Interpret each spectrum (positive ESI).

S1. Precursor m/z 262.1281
strong (>30%): 262.1286 [precursor] 216.1233 [C10H18NO4+] 244.1181 [C11H18NO5+] 72.0809 [C4H10N+] 118.0863 [C5H12NO2+] 84.0809 [C5H10N+]
medium (5-30%): 198.1129 [C10H16NO3+] 130.0864 [C6H12NO2+] 127.0391 [C6H7O3+] 226.8937 193.9301 194.1185 234.1335 [C10H20NO5+] 97.0285 [C5H5O2+] 85.0285 [C4H5O2+] 161.0685 143.0582 87.0315 102.0915 [C5H12NO+] 69.0338 [C4H5O+] 195.0872 [C7H15O6+] 195.1037 213.9229 150.0915 [C9H12NO+]
weak (<5%): 180.8884 114.0915 [C6H12NO+] 194.9598 195.9124
Annotation?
Ion formula C11H20NO6+; adduct and structure open. Class: Carboxylic acids and derivatives. (p = 1.00).
Chance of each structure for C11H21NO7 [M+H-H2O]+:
  N-(1-Deoxy-1-fructosyl)valine, CC(C)C(NCC1(O)OC(CO)C(O)C1O)C(=O)O 15%
  CC(C)C(NCC(=O)C(O)C(O)C(O)CO)C(=O)O 10%
  N-(1-deoxy-fructopyranos-1-yl)-valine betaine, CC(C)C(NCC1(O)OCC(O)C(O)C1O)C(=O)O 4%
  not listed 71%

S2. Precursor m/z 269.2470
strong (>30%): 57.0702 [C4H9+] 101.0597 [C5H9O2+] 71.0855 [C5H11+] 269.2475 [precursor] 85.1013 [C6H13+] 69.0700 [C5H9+] 55.0547 [C4H7+] 95.0854 [C7H11+] 83.0491 [C5H7O+] 194.1172
medium (5-30%): 83.0855 [C6H11+] 81.0699 [C6H9+] 67.0544 [C5H7+] 97.1012 [C7H13+] 123.1165 [C9H15+] 109.1012 [C8H13+] 97.0646 [C6H9O+] 195.1378 93.0697 [C7H9+] 195.1745 [C13H23O+] 173.9044 67.9427
What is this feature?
Ion formula C17H33O2+; adduct and structure open. (p = 1.00).

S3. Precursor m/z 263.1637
strong (>30%): 263.1639 [precursor] 147.0806 [C10H11O+] 217.1588 [C15H21O+] 245.1535 [C16H21O2+] 161.1326 [C12H17+]
medium (5-30%): 203.1433 [C14H19O+] 226.8932 194.1178 221.1534 [C14H21O2+]
weak (<5%): 69.0701 [C5H9+] 208.8834 133.1008 [C10H13+] 180.8880 195.1371 133.0653 161.0948
Best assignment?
Ion C16H23O3+, likely [M+H]+ of C16H22O3; structure open. (p = 0.99).

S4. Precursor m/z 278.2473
strong (>30%): 278.2475 [precursor]
weak (<5%): 95.0855 [C7H11+] 81.0700 [C6H9+] 93.0700 [C7H9+] 107.0856 [C8H11+] 109.1012 [C8H13+] 57.0702 [C4H9+] 97.0650 [C6H9O+] 195.1381 71.0494 [C4H7O+] 79.0541 [C6H7+] 67.0542 [C5H7+] 109.0523 [C6H7NO+•] 85.0648 [C5H9O+] 71.0855 [C5H11+] 121.1012 [C9H13+] 95.0491 [C6H7O+] 261.2205 [C18H29O+] 149.0233 135.1169 [C10H15+] 69.0699 [C5H9+] 57.0337 [C3H5O+] 105.0699 [C8H9+] 195.1224 99.0808 [C6H11O+] 83.0855 [C6H11+] 194.1177 122.0602 [C7H8NO+]
Annotation?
Ion C18H32NO+, likely [M+H]+ of C18H31NO; structure open. (p = 0.91).

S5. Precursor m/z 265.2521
strong (>30%): 265.2522 [precursor] 95.0856 [C7H11+] 81.0700 [C6H9+] 69.0701 [C5H9+] 83.0856 [C6H11+] 247.2419 [C18H31+] 67.0545 [C5H7+] 135.1169 [C10H15+] 109.1014 [C8H13+]
medium (5-30%): 68.9372 121.1015 [C9H13+] 107.0858 [C8H11+] 55.0546 [C4H7+] 97.1012 [C7H13+] 149.1323 [C11H17+] 123.1167 [C9H15+] 93.0697 [C7H9+] 71.0856 [C5H11+] 57.0702 [C4H9+] 194.1170 111.1167 [C8H15+] 79.0542 [C6H7+] 97.0649 [C6H9O+] 243.0680 111.0800 [C7H11O+] 195.1225 85.1012 [C6H13+] 151.1482 [C11H19+]
Identity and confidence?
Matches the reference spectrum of FA 18:1: C18H34O2, ion [M+H-H2O]+. Belongs to fatty acid.

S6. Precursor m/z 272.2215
strong (>30%): 195.1376 [C12H19O2+] 194.1176
medium (5-30%): 196.0894 195.1745 [C13H23O+] 71.8979 237.1849 [C15H25O2+] 187.2289 250.3116 140.8928 138.8607 79.9855
Best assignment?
Ion formula C15H30NO3+; adduct and structure open. (p = 0.97).

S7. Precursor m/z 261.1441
strong (>30%): 86.0966 [C5H12N+] 132.1022 [C6H14NO2+] 84.0445 [C4H6NO+]
medium (5-30%): 261.1450 [precursor] 130.0503 [C5H8NO3+] 244.1182 [C11H18NO5+] 198.1129 [C10H16NO3+] 194.1182 69.0662 195.0630
weak (<5%): 142.0494 [C6H8NO3+] 195.0866
Which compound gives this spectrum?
C11H20N2O5, seen as [M+H]+. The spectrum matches gamma-Glutamylleucine, CC(C)CC(NC(=O)CCC(N)C(=O)O)C(=O)O (MSI level 2). Stereochemistry is not determined. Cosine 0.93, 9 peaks.

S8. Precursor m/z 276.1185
strong (>30%): 130.0499 [C5H8NO3+] 84.0444 [C4H6NO+] 147.0765 [C5H11N2O3+]
medium (5-30%): 101.0711 [C4H9N2O+] 276.1182 [precursor] 102.0550 [C4H8NO2+] 195.0873 [C7H15O6+]
weak (<5%): 168.0650 196.0448
Identity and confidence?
Ion formula C10H18N3O6+; adduct and structure open. Class: Carboxylic acids and derivatives. (p = 1.00).

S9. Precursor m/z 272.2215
strong (>30%): 237.1847 [C15H25O2+] 255.1953 [C15H27O3+] 57.0702 [C4H9+] 127.1119 [C8H15O+] 219.1743 [C15H23O+]
medium (5-30%): 135.0804 [C9H11O+] 195.1382 [C12H19O2+] 194.1182 93.0698 [C7H9+] 195.1033 201.1642 [C15H21+] 195.1751 [C13H23O+] 107.0857 [C8H11+] 95.0492 [C6H7O+] 67.0543 [C5H7+] 81.0697 [C6H9+]
weak (<5%): 108.0558 109.1011 [C8H13+] 83.0854 95.0857 121.1010
Best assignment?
Ion formula C15H30NO3+; adduct and structure open. (p = 1.00).

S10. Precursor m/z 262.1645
strong (>30%): 85.0284 [C4H5O2+]
medium (5-30%): 204.1309 60.0810 [C3H10N+]
weak (<5%): 102.0993
What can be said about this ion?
Level 3: CAR 5:0;O | C12H23NO5 | [M+H]+.

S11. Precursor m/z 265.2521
strong (>30%): 95.0492 [C6H7O+]
medium (5-30%): 207.1747 [C14H23O+] 265.2524 [precursor] 95.0856 [C7H11+] 69.0700 [C5H9+] 81.0700 [C6H9+] 83.0855 [C6H11+] 57.0702 [C4H9+] 67.0545 [C5H7+] 109.1012 [C8H13+] 195.1743 [C13H23O+] 121.1013 [C9H13+] 195.1385 99.0441 93.0700 [C7H9+] 97.1014 [C7H13+]
weak (<5%): 247.2419 [C18H31+] 107.0855 [C8H11+] 71.0856 [C5H11+] 109.0650 [C7H9O+] 55.0547 [C4H7+] 135.1166 195.1225 71.0492 123.1169 79.0543
Identity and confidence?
Ion formula C18H33O+; adduct and structure open. (p = 1.00).
Chance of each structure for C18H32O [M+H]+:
  C#CC(O)C=CCCCCCCCCCCCCC (in silico) 10%
  not listed 90%

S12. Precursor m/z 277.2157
strong (>30%): 277.2161 [precursor] 93.0700 [C7H9+] 81.0701 [C6H9+] 107.0857 [C8H11+]
medium (5-30%): 95.0856 [C7H11+] 135.1170 [C10H15+] 67.0545 [C5H7+] 121.1014 [C9H13+] 79.0543 [C6H7+] 105.0700 [C8H9+] 179.1433 [C12H19O+] 69.0702 [C5H9+] 91.0544 [C7H7+] 195.1385 [C12H19O2+] 71.0858 [C5H11+] 95.0494 [C6H7O+] 133.1016 [C10H13+] 119.0859 [C9H11+] 249.2215 [C17H29O+] 151.1121 [C10H15O+] 147.1169 [C11H15+] 109.1013 [C8H13+] 149.1327 [C11H17+] 55.0546 [C4H7+] 81.0335 [C5H5O+] 83.0856 [C6H11+] 99.0806 [C6H11O+] 97.0648 [C6H9O+]
Which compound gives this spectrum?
Ion formula C18H29O2+; adduct and structure open. (p = 1.00).

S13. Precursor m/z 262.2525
strong (>30%): 262.2527 [precursor]
medium (5-30%): 135.1043 [C9H13N+•]
weak (<5%): 195.1747 134.0963 [C9H12N+] 195.1023 136.1122 [C9H14N+] 195.1379 95.0856 [C7H11+] 194.1181 121.0886
Which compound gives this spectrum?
Ion formula C18H32N+; adduct and structure open. (p = 0.93).
Chance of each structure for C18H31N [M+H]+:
  3-decyl-2,4,6-trimethylpyridine, CCCCCCCCCCc1c(C)cc(C)nc1C 17%
  not listed 83%

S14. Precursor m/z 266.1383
strong (>30%): 85.0285 [C4H5O2+ acylcarnitine marker]
medium (5-30%): 266.1386 [precursor] 207.0652 [C11H11O4+] 105.0335 [C7H5O+ benzoyl]
Which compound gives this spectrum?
Level 2: Benzoyl-carnitine | C14H20NO4 | [M]+ | C[N+](C)(C)CC(CC(=O)O)OC(=O)c1ccccc1. Belongs to Benzene and substituted derivatives.

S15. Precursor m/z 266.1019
strong (>30%): 130.0499 [C5H8NO3+] 84.0443 [C4H6NO+] 91.0541 [C7H7+ benzyl/tropylium] 148.0602 [C5H10NO4+]
medium (5-30%): 102.0548 [C4H8NO2+]
weak (<5%): 266.1019 [precursor] 194.1178 248.1611 195.0706
Which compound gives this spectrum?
Level 2: N-Phenylacetylglutamic acid | C13H15NO5 | [M+H]+ | C(=O)(O)C(CCC(=O)O)NC(=O)Cc1ccccc1. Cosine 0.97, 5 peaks.

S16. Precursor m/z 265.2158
strong (>30%): 265.2159 [precursor] 81.0701 [C6H9+] 95.0857 [C7H11+]
medium (5-30%): 109.0647 [C7H9O+] 67.0544 [C5H7+] 207.1749 [C14H23O+] 71.0857 [C5H11+] 93.0700 [C7H9+] 57.0703 [C4H9+] 71.0493 [C4H7O+] 109.1013 [C8H13+] 97.0649 [C6H9O+] 85.0649 [C5H9O+] 69.0700 [C5H9+] 107.0856 [C8H11+] 79.0545 [C6H7+] 195.1745 [C13H23O+] 121.1016 [C9H13+] 195.1023 135.1167 [C10H15+] 247.2057 [C17H27O+] 141.1277 [C9H17O+] 95.0490 [C6H7O+] 195.0872 83.0856 [C6H11+] 99.0804 [C6H11O+] 133.1008 [C10H13+] 195.1387 [C12H19O2+]
Best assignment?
Ion formula C17H29O2+; adduct and structure open. (p = 1.00).

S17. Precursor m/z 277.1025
strong (>30%): 84.0444 [C4H6NO+] 148.0605 [C5H10NO4+] 130.0500 [C5H8NO3+] 102.0550 [C4H8NO2+]
medium (5-30%): 277.1026 [precursor] 214.0708 [C9H12NO5+] 168.0657 [C8H10NO3+] 260.0761 [C10H14NO7+] 195.0877
Annotation?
[M+H]+, C10H16N2O7, NC(CCC(=O)NC(CCC(=O)O)C(=O)O)C(=O)O, .gamma.-Glutamyl-L-glutamic Acid [level 2].

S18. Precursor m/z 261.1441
strong (>30%): 86.0965 [C5H12N+] 132.1020 [C6H14NO2+] 84.0445 [C4H6NO+]
medium (5-30%): 194.1178 261.1451 [precursor] 130.0500 [C5H8NO3+] 198.1126 [C10H16NO3+] 244.1179 [C11H18NO5+] 69.0700 195.0876
weak (<5%): 70.0212
What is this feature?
[M+H]+ of gamma-Glutamylleucine (C11H20N2O5); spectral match. C(=O)(CCC(N)C(=O)O)NC(CC(C)C)C(=O)O Regioisomers cannot be ruled out by MS2. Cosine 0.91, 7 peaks.

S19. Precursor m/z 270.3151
strong (>30%): 270.3151 [precursor] 57.0702 [C4H9+] 71.0856 [C5H11+]
medium (5-30%): 85.1011 [C6H13+] 68.9688 194.1178
What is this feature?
Ion formula C18H40N+; adduct and structure open. (p = 1.00).

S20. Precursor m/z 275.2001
strong (>30%): 275.2000 [precursor]
medium (5-30%): 147.0805 [C10H11O+] 217.1586 [C15H21O+] 257.1894 [C18H25O+] 161.0961 [C11H13O+] 85.1012 [C6H13+] 113.0962 [C7H13O+] 105.0698 [C8H9+] 163.1118 [C11H15O+] 195.1741 [C13H23O+] 145.1009 [C11H13+] 194.1179 173.0962 [C12H13O+] 119.0855 [C9H11+] 95.0490 [C6H7O+] 195.1382 [C12H19O2+] 81.0698 [C6H9+] 57.0701 [C4H9+] 95.0854 [C7H11+] 233.1895 [C16H25O+] 91.0540 [C7H7+] 131.0853 [C10H11+]
weak (<5%): 129.0697 [C10H9+] 135.0801 [C9H11O+] 93.0698 [C7H9+] 143.0852 [C11H11+] 133.1009 [C10H13+] 145.0642 [C10H9O+]
Which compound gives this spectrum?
Ion formula C18H27O2+; adduct and structure open. (p = 0.99).

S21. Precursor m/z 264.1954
strong (>30%): 152.0706 [C8H10NO2+] 264.1953 [precursor]
medium (5-30%): 80.0495 [C5H6N+] 194.1174 [C11H16NO2+]
weak (<5%): 73.0284
What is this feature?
Ion formula C16H26NO2+; adduct and structure open. (p = 0.99).

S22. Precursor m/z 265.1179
strong (>30%): 130.0500 [C5H8NO3+]
medium (5-30%): 147.0764 [C5H11N2O3+] 129.0659 [C5H9N2O2+] 136.0759 [C8H10NO+] 265.1182 [precursor] 248.0908 [C13H14NO4+] 84.0444 [C4H6NO+]
weak (<5%): 247.1074 [C13H15N2O3+] 91.0546 [C7H7+ benzyl/tropylium]
Best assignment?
Putatively Phenylacetylglutamine (C13H16N2O4, [M+H]+): NC(=O)CCC(NC(=O)Cc1ccccc1)C(=O)O. Belongs to Organic acids and derivatives / Carboxylic acids and derivatives. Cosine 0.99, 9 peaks.
